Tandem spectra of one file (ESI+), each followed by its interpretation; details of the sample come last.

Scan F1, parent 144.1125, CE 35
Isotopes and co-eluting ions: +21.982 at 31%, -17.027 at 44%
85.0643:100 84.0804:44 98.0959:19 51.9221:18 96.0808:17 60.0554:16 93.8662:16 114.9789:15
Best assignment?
Ion C6H14N3O+, likely [M+H]+ of C6H13N3O; structure open. Confidence 0.95. RT = 4.6 min.
Peaks:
  84.0804 C5H10N+ (loss of CH4N2O)
  85.0643 C5H9O+ (loss of CH5N3)
Ranked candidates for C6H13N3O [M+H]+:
  2-(4-oxopentyl)guanidine, CC(=O)CCCN=C(N)N 0.28
  other 0.72

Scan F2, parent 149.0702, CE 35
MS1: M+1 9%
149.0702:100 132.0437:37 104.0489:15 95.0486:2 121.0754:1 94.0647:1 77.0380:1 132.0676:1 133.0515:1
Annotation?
The ion is C8H9N2O+. Confidence 1.00. RT = 4.8 min.
Peaks:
  95.0486 C6H7O+ (loss of C2H2N2)
  104.0489 C7H6N+ (loss of CH3NO)
  132.0437 C8H6NO+ (loss of NH3)
  149.0702 precursor

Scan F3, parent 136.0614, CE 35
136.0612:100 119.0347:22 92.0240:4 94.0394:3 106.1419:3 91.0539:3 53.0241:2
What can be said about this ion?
The ion is C5H6N5+. Confidence 1.00. RT = 4.8 min.
Peaks:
  92.0240 C4H2N3+ (loss of CH4N2)
  94.0394 C4H4N3+ (loss of CH2N2)
  119.0347 C5H3N4+ (loss of NH3)
  136.0612 precursor

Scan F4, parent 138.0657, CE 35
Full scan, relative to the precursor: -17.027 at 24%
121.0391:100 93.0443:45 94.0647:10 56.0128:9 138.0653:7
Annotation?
Ion C6H8N3O+, likely [M+H]+ of C6H7N3O; structure open. Confidence 0.95. RT = 4.9 min.
Peaks:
  56.0128 C2H2NO+ (loss of C4H6N2)
  93.0443 C5H5N2+ (loss of CH3NO)
  121.0391 C6H5N2O+ (loss of NH3)
  138.0653 precursor
Ranked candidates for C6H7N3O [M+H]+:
  3-(1H-imidazol-5-yl)prop-2-enamide, NC(=O)C=Cc1cnc[nH]1 0.17
  1H-diazepine-5-carboxamide, NC(=O)C1=CC=NNC=C1 0.04
  3-amino-3-(1H-imidazol-5-yl)prop-1-en-1-one, NC(C=C=O)c1cnc[nH]1 0.03
  5-amino-5,6-dihydro-1H-cyclopenta[d]imidazol-4-one, NC1Cc2[nH]cnc2C1=O 0.03
  other 0.73

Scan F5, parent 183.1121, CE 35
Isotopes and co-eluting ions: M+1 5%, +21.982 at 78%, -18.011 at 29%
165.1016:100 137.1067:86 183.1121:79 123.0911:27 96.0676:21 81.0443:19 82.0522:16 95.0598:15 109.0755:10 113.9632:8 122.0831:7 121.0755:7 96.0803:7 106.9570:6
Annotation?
Ion C9H15N2O2+, likely [M+H]+ of C9H14N2O2; structure open. Confidence 0.96. RT = 4.9 min.
Peaks:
  81.0443 C4H5N2+
  95.0598 C5H7N2+ (loss of C4H8O2)
  96.0803 C6H10N+ (loss of C3H5NO2)
  109.0755 C6H9N2+ (loss of C3H6O2)
  121.0755 C7H9N2+ (loss of C2H6O2)
  123.0911 C7H11N2+ (loss of C2H4O2)
  137.1067 C8H13N2+ (loss of CH2O2)
  165.1016 C9H13N2O+ (loss of H2O)
  183.1121 precursor
Ranked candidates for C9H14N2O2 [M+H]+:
  6-(1H-imidazol-5-yl)hexanoic acid, O=C(O)CCCCCc1cnc[nH]1 0.16
  other 0.84

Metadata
Organism: Homo sapiens
Acquired on: Obitrap ID-X Tribrid
Clinical group: deceased body donor
Method: HILIC, positive ESI, metabolomics
Material: tibial bone
Time: 219 days post-mortem
Decomposition stage: Skeletonised
Project: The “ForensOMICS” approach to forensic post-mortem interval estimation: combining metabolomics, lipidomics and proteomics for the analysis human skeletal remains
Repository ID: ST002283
